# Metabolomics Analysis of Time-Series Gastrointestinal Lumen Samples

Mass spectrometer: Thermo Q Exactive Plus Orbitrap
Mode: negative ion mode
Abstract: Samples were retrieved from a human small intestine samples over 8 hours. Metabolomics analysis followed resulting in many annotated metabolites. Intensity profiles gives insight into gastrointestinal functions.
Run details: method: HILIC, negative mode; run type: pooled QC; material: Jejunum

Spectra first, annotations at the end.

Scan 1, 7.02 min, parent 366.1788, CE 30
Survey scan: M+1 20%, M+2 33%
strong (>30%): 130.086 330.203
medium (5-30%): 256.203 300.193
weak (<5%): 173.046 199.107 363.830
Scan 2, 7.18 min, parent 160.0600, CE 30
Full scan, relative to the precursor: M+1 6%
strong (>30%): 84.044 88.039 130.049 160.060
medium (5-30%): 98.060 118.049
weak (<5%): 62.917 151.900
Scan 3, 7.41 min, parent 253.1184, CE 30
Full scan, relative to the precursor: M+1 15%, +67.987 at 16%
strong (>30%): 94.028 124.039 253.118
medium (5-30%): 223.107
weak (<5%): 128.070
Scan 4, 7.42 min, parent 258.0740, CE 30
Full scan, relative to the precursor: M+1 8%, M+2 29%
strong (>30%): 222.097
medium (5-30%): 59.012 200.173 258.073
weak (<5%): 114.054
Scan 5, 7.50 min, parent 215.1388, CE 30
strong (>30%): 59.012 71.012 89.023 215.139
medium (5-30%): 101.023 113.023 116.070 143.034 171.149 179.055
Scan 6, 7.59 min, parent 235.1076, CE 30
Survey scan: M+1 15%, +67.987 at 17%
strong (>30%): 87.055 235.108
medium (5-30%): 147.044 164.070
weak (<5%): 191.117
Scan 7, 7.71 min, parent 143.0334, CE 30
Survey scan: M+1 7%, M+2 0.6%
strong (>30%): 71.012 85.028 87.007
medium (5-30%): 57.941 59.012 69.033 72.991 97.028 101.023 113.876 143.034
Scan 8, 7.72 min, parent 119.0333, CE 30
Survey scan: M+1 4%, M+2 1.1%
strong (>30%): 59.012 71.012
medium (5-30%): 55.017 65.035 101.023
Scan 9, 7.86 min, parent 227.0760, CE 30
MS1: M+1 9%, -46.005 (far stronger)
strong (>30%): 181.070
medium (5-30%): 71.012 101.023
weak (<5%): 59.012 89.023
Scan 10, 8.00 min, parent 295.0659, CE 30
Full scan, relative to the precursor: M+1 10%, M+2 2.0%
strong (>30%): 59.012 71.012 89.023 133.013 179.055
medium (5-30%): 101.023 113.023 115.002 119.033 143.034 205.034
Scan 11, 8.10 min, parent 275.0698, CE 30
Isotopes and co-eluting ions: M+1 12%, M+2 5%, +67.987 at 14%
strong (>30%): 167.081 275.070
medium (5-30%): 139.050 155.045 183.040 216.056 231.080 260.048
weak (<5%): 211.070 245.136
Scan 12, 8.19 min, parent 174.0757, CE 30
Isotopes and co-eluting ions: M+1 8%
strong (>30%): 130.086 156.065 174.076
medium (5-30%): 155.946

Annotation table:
1 (366.1788): Likely formula C15H29N3O5 ([M+Cl]-, ion C15H29ClN3O5-).
Chance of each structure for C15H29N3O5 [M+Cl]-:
Ser-Ile-Leu, CCC(C)C(NC(=O)C(N)CO)C(=O)NC(CC(C)C)C(=O)O (8%)
Ser-Leu-Leu, CC(C)CC(NC(=O)C(CC(C)C)NC(=O)C(N)CO)C(=O)O (5%)
something else (87%)
Peak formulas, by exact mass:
m/z 130.086 C6H12NO2-
m/z 173.046 C7H10ClN2O-
m/z 199.107 C9H15N2O3-
m/z 330.203 C15H28N3O5- loss of HCl
2 (160.0600): Likely formula C6H11NO4 ([M-H]-, ion C6H10NO4-). Likely class: Carboxylic acids and derivatives.
Chance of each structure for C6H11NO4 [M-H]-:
2-acetamido-3-hydroxy-2-methylpropanoic acid, CC(=O)NC(C)(CO)C(=O)O (25%)
2-[acetyl(methyl)amino]-3-hydroxypropanoic acid, CC(=O)N(C)C(CO)C(=O)O (5%)
something else (70%)
Peak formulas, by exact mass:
m/z 84.044 C4H6NO- loss of C2H4O3
m/z 88.039 C3H6NO2- loss of C3H4O2
m/z 98.060 C5H8NO- loss of CH2O3
m/z 118.049 C4H8NO3- loss of C2H2O
m/z 130.049 C5H8NO3- loss of CH2O
m/z 160.060 C6H10NO4- precursor
3 (253.1184): Likely formula C12H18N2O4 ([M-H]-, ion C12H17N2O4-).
Chance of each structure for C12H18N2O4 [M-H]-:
pyrraline, NC(CCCCn1c(C=O)ccc1CO)C(=O)O (23%)
Pyridosine, Cc1cc(=O)c(O)cn1CCCCC(N)C(=O)O (6%)
NC(CCCC[n+]1cc([O-])cc(CO)c1)C(=O)O (3%)
CCCCC(Nn1c(C=O)ccc1CO)C(=O)O (3%)
something else (65%)
Peak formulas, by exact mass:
m/z 94.028 C5H4NO-
m/z 124.039 C6H6NO2-
m/z 128.070 C6H10NO2-
m/z 223.107 C11H15N2O3- loss of CH2O
m/z 253.118 C12H17N2O4- precursor
4 (258.0740): Likely formula C8H17NO6 ([M+Cl]-, ion C8H17ClNO6-).
Chance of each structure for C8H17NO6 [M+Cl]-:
N-(1,3,4,5,6-pentahydroxyhexan-2-yl)acetamide, CC(=O)NC(CO)C(O)C(O)C(O)CO (23%)
something else (77%)
Peak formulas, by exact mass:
m/z 59.012 C2H3O2-
m/z 114.054 C5H8NO2-
m/z 222.097 C8H16NO6- loss of HCl
m/z 258.073 C8H17ClNO6- precursor
5 (215.1388): Likely formula C10H20N2O3 ([M-H]-, ion C10H19N2O3-). Likely class: Carboxylic acids and derivatives.
Chance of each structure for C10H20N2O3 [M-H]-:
Valylvaline, CC(C)C(N)C(=O)NC(C(=O)O)C(C)C (15%)
something else (85%)
Peak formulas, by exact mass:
m/z 59.012 C2H3O2-
m/z 71.012 C3H3O2-
m/z 89.023 C3H5O3-
m/z 101.023 C4H5O3-
m/z 113.023 C5H5O3-
m/z 116.070 C5H10NO2- loss of C5H9NO
m/z 171.149 C9H19N2O- loss of CO2
m/z 215.139 C10H19N2O3- precursor
6 (235.1076): The ion is C12H15N2O3-. Likely class: Carboxylic acids and derivatives.
Peak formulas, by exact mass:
m/z 87.055 C3H7N2O-
m/z 147.044 C9H7O2- loss of C3H8N2O
m/z 164.070 C9H10NO2- loss of C3H5NO
m/z 191.117 C11H15N2O- loss of CO2
m/z 235.108 C12H15N2O3- precursor
7 (143.0334): The ion is C6H7O4-.
Peak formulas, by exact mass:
m/z 59.012 C2H3O2- loss of C4H4O2
m/z 69.033 C4H5O- loss of C2H2O3
m/z 71.012 C3H3O2- loss of C3H4O2
m/z 72.991 C2HO3- loss of C4H6O
m/z 85.028 C4H5O2- loss of C2H2O2
m/z 87.007 C3H3O3- loss of C3H4O
m/z 97.028 C5H5O2- loss of CH2O2
m/z 101.023 C4H5O3- loss of C2H2O
m/z 143.034 C6H7O4- precursor
8 (119.0333): Ion formula probably C4H7O4-.
Peak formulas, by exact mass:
m/z 55.017 C3H3O- loss of CH2O2 + H2O
m/z 59.012 C2H3O2- loss of C2H4O2
m/z 71.012 C3H3O2- loss of CH4O2
m/z 101.023 C4H5O3- loss of H2O
9 (227.0760): The ion is C7H15O8-. Likely class: Organooxygen compounds.
Peak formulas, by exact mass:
m/z 59.012 C2H3O2-
m/z 71.012 C3H3O2-
m/z 89.023 C3H5O3-
m/z 101.023 C4H5O3-
m/z 181.070 C6H13O6- loss of CH2O2
10 (295.0659): Likely formula C10H16O10 ([M-H]-, ion C10H15O10-).
Chance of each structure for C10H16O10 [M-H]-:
Malic acid-1-O-glucopyranoside, O=C(O)CC(OC1OC(CO)C(O)C(O)C1O)C(=O)O (11%)
O=C(O)CC(O)C(=O)OCC1(O)OC(CO)C(O)C1O (in silico) (7%)
O=C(O)CC(O)C(=O)OCC1OC(O)C(O)C(O)C1O (7%)
O=CC(OC(=O)C(O)CC(=O)O)C(O)C(O)C(O)CO (5%)
something else (70%)
Peak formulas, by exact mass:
m/z 59.012 C2H3O2-
m/z 71.012 C3H3O2-
m/z 89.023 C3H5O3-
m/z 101.023 C4H5O3-
m/z 113.023 C5H5O3-
m/z 115.002 C4H3O4-
m/z 119.033 C4H7O4-
m/z 133.013 C4H5O5-
m/z 143.034 C6H7O4-
m/z 179.055 C6H11O6-
m/z 205.034 C7H9O7- loss of C3H6O3
11 (275.0698): Likely formula C10H16N2O5S ([M-H]-, ion C10H15N2O5S-). Likely class: Carboxylic acids and derivatives.
Chance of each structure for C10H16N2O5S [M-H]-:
CS(=O)CCC(NC(=O)C1CCC(=O)N1)C(=O)O (in silico) (13%)
something else (87%)
Peak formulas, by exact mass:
m/z 139.050 C6H7N2O2-
m/z 155.045 C6H7N2O3-
m/z 167.081 C8H11N2O2-
m/z 183.040 C7H7N2O4- loss of C3H8OS
m/z 211.070 C9H11N2O4- loss of CH4OS
m/z 231.080 C9H15N2O3S- loss of CO2
m/z 275.070 C10H15N2O5S- precursor
12 (174.0757): Likely formula C7H13NO4 ([M-H]-, ion C7H12NO4-). Likely class: Carboxylic acids and derivatives.
Chance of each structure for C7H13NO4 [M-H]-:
2-(dimethylamino)pentanedioic acid, CN(C)C(CCC(=O)O)C(=O)O (28%)
2-(ethylamino)pentanedioic acid, CCNC(CCC(=O)O)C(=O)O (10%)
something else (62%)
Peak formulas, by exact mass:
m/z 130.086 C6H12NO2- loss of CO2
m/z 156.065 C7H10NO3- loss of H2O
m/z 174.076 C7H12NO4- precursor
